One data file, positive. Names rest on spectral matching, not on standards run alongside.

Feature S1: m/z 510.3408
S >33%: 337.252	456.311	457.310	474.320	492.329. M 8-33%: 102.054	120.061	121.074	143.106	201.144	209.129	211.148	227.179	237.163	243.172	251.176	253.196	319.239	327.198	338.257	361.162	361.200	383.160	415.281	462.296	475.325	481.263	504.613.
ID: Ion formula C28H48NO7+; adduct and structure open. Likely class: Steroids and steroid derivatives. Confidence 0.95. RT = 4.2 min.
Fragment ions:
492.329 = C28H46NO6+ (loss of H2O)
474.320 = C28H44NO5+ (loss of 2 H2O)
457.310 = C25H45O7+ (loss of C3H3N)
456.311 = C28H42NO4+ (loss of 3 H2O)
415.281 = C26H39O4+ (loss of C2H9NO3)
253.196 = C19H25+
251.176 = C19H23+
243.172 = C17H23O+
237.163 = C18H21+
227.179 = C17H23+
211.148 = C16H19+
143.106 = C8H15O2+
102.054 = C4H8NO2+

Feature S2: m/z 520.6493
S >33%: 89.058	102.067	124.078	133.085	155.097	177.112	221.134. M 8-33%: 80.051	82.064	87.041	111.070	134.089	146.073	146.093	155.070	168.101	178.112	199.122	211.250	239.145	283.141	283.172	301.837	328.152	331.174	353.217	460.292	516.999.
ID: Unknown. RT = 3.8 min

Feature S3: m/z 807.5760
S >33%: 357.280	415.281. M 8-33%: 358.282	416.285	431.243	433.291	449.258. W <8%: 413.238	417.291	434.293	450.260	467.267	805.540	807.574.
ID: Ion formula C48H80NaO8+; adduct and structure open. Likely class: Steroids and steroid derivatives. Confidence 1.00. RT = 5.3 min.
Fragment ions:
807.574 = C48H80NaO8+ precursor
467.267 = C25H39O8+
357.280 = C24H37O2+

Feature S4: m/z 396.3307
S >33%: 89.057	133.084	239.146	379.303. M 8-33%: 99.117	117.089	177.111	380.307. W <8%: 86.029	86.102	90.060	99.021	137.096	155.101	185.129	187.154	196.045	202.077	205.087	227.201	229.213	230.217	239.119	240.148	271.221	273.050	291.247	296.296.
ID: Ion C20H46NO6+, likely [M+NH4]+ of C20H42O6; structure open. Likely class: Organooxygen compounds. Confidence 0.94. RT = 5.9 min.
Structure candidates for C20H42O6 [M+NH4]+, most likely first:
0.35 2-[2-[2-[2-(2-decoxyethoxy)ethoxy]ethoxy]ethoxy]ethanol, CCCCCCCCCCOCCOCCOCCOCCOCCO
0.11 CC(C)CCCCCCCOCCOCCOCCOCCOCCO
0.05 CCCCCCC(C)CCOCCOCCOCCOCCOCCO
0.05 CCCCC(C)CCCCOCCOCCOCCOCCOCCO
0.05 CCCCCCCC(C)COCCOCCOCCOCCOCCO
0.39 none of these
Fragment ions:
379.303 = C20H43O6+ (loss of NH3)
296.296 = C19H38NO+ (loss of CH8O5)
239.146 = C10H23O6+ (loss of C10H23N)
177.111 = C8H17O4+
137.096 = C9H13O+
117.089 = C6H13O2+
99.117 = C7H15+
89.057 = C4H9O2+

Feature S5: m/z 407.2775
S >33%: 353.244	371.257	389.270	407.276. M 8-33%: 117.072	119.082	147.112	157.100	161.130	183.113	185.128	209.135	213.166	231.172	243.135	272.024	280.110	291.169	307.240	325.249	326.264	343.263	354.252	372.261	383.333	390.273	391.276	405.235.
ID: Ion formula C24H39O5+; adduct and structure open. Likely class: Steroids and steroid derivatives. Confidence 1.00. RT = 4.1 min.
Fragment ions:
407.276 = C24H39O5+ precursor
389.270 = C24H37O4+ (loss of H2O)
371.257 = C24H35O3+ (loss of 2 H2O)
353.244 = C24H33O2+ (loss of 3 H2O)
343.263 = C23H35O2+ (loss of CH2O2 + H2O)
325.249 = C23H33O+ (loss of CH6O4)
307.240 = C23H31+ (loss of CH8O5)
231.172 = C16H23O+ (loss of C8H16O4)
209.135 = C9H21O5+ (loss of C15H18)
161.130 = C12H17+
157.100 = C12H13+

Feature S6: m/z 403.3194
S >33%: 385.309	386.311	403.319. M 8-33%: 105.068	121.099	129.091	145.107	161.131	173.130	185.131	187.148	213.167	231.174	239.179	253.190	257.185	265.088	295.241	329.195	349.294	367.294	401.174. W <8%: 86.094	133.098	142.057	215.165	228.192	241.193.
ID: Ion formula C26H43O3+; adduct and structure open. Confidence 0.92. RT = 4.5 min.
Structure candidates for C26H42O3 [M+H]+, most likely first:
0.04 CC(CCCC(C)(C)O)C1CCC2C(C=CC3=CC(O)CC(O)C3)=CCCC21C
0.04 CC(=O)C(C)CC(C)C1CCC2C3C(=O)CC4CC(O)CCC4(C)C3CCC12C
0.04 CC(CCCC(C)(C)O)C1CCC2C(=CC=C3CC(O)CCC3=O)CCCC21C
0.88 none of these
Fragment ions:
403.319 = C26H43O3+ precursor
385.309 = C26H41O2+ (loss of H2O)
367.294 = C26H39O+ (loss of 2 H2O)
241.193 = C18H25+ (loss of C8H18O3)
231.174 = C16H23O+ (loss of C10H20O2)
215.165 = C12H23O3+ (loss of C14H20)
187.148 = C14H19+
185.131 = C14H17+
173.130 = C13H17+
161.131 = C12H17+
129.091 = C7H13O2+
121.099 = C9H13+
105.068 = C8H9+

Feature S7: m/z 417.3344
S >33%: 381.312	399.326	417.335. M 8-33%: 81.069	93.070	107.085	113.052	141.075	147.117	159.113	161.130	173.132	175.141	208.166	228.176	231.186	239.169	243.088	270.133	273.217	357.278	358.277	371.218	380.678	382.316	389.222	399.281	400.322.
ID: Ion formula C27H45O3+; adduct and structure open. Confidence 0.97. RT = 4.8 min.
Structure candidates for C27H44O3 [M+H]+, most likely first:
0.34 Calcitriol, C=C1C(=CC=C2CCCC3(C)C2CCC3C(C)CCCC(C)(C)O)CC(O)CC1O
0.17 Secalciferol, C=C1CCC(O)CC1=CC=C1CCCC2(C)C1CCC2C(C)CCC(O)C(C)(C)O
0.06 Tacalcitol, C=C1C(=CC=C2CCCC3(C)C2CCC3C(C)CCC(O)C(C)C)CC(O)CC1O
0.43 none of these
Fragment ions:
417.335 = C27H45O3+ precursor
399.326 = C27H43O2+ (loss of H2O)
381.312 = C27H41O+ (loss of 2 H2O)
357.278 = C24H37O2+ (loss of C3H8O)
273.217 = C19H29O+ (loss of C8H16O2)
173.132 = C13H17+
161.130 = C12H17+
147.117 = C11H15+
107.085 = C8H11+
93.070 = C7H9+
81.069 = C6H9+

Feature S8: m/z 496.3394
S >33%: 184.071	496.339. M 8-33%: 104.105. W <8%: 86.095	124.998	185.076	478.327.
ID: [M+H]+ of LPC 16:0, C24H50NO7P; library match, given at the level the spectrum supports. (lysophosphatidylcholine). RT = 5.8 min.
Fragment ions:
496.339 = C24H51NO7P+ precursor
478.327 = C24H49NO6P+ (loss of H2O)
184.071 = C5H15NO4P+
124.998 = C2H6O4P+
104.105 = C5H14NO+
86.095 = C5H12N+

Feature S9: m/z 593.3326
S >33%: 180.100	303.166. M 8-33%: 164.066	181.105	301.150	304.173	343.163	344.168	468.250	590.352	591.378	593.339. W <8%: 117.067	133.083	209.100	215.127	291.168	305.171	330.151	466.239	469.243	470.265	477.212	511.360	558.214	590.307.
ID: Ion C33H45N4O6+, likely [M+H]+ of C33H44N4O6; structure open. Likely class: Tetrapyrroles and derivatives. Confidence 0.94. RT = 4.7 min.
Structure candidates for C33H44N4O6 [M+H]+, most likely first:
0.47 Urobilinogen, CCC1=C(C)C(Cc2[nH]c(Cc3[nH]c(CC4NC(=O)C(C)=C4CC)c(C)c3CCC(=O)O)c(CCC(=O)O)c2C)NC1=O
0.14 CCC1=C(C)C(Cc2[nH]c(Cc3[nH]c(CC4NC(=O)C(CC)=C4C)c(C)c3CCC(=O)O)c(CCC(=O)O)c2C)NC1=O
0.39 none of these
Fragment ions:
477.212 = C26H29N4O5+ (loss of C7H16O)
466.239 = C31H32NO3+ (loss of C2H13N3O3)
304.173 = C14H26NO6+
209.100 = C8H17O6+
164.066 = C4H10N3O4+

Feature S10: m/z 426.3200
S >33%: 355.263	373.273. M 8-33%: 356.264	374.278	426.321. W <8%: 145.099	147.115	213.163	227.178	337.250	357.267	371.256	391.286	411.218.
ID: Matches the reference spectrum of cholic acid. Formula C24H40O5, ion [M+NH4]+, structure CC(CCC(=O)O)C1CCC2C3C(O)CC4CC(O)CCC4(C)C3CC(O)C12C. Class: Steroids and steroid derivatives. RT = 4.6 min.
Fragment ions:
426.321 = C24H44NO5+ precursor
391.286 = C24H39O4+ (loss of H2O + NH3)
373.273 = C24H37O3+ (loss of 2 H2O + NH3)
355.263 = C24H35O2+ (loss of H9NO3)
337.250 = C24H33O+ (loss of H11NO4)
227.178 = C17H23+ (loss of C7H21NO5)
213.163 = C16H21+
147.115 = C11H15+
145.099 = C11H13+

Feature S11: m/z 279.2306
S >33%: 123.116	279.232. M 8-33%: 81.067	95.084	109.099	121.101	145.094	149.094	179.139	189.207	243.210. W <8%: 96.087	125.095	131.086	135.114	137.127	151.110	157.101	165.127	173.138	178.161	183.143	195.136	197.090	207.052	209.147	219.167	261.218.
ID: Ion formula C18H31O2+; adduct and structure open. Likely class: Fatty Acyls. Confidence 0.99. RT = 5.7 min.
Fragment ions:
279.232 = C18H31O2+ precursor
261.218 = C18H29O+ (loss of H2O)
243.210 = C18H27+ (loss of 2 H2O)
195.136 = C12H19O2+ (loss of C6H12)
165.127 = C11H17O+ (loss of C7H14O)
151.110 = C10H15O+ (loss of C8H16O)
149.094 = C10H13O+ (loss of C8H18O)
131.086 = C10H11+ (loss of C8H20O2)
125.095 = C8H13O+ (loss of C10H18O)
123.116 = C9H15+ (loss of C9H16O2)
121.101 = C9H13+ (loss of C9H18O2)
109.099 = C8H13+ (loss of C10H18O2)
95.084 = C7H11+ (loss of C11H20O2)

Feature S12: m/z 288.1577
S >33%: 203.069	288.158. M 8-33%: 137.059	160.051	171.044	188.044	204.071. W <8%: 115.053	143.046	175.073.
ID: Ion formula C17H22NO3+; adduct and structure open. Likely class: Phenols. Confidence 1.00. RT = 4.3 min.
Fragment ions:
288.158 = C17H22NO3+ precursor
203.069 = C12H11O3+ (loss of C5H11N)
175.073 = C11H11O2+ (loss of C6H11NO)
171.044 = C11H7O2+ (loss of C6H15NO)
137.059 = C8H9O2+ (loss of C9H13NO)
115.053 = C9H7+ (loss of C8H15NO3)

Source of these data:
Species: Homo sapiens
MS platform: maXis impact HD
Preparation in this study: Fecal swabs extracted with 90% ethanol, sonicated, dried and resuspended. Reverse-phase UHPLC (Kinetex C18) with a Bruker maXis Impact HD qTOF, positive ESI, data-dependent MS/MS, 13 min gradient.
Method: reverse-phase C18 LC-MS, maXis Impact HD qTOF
Extract: 90% ethanol-water
Material: stool (fecal swab)
Data set: American Gut Phase 1 - Metabolomics
Tags: human, stool, fecal, metabolome
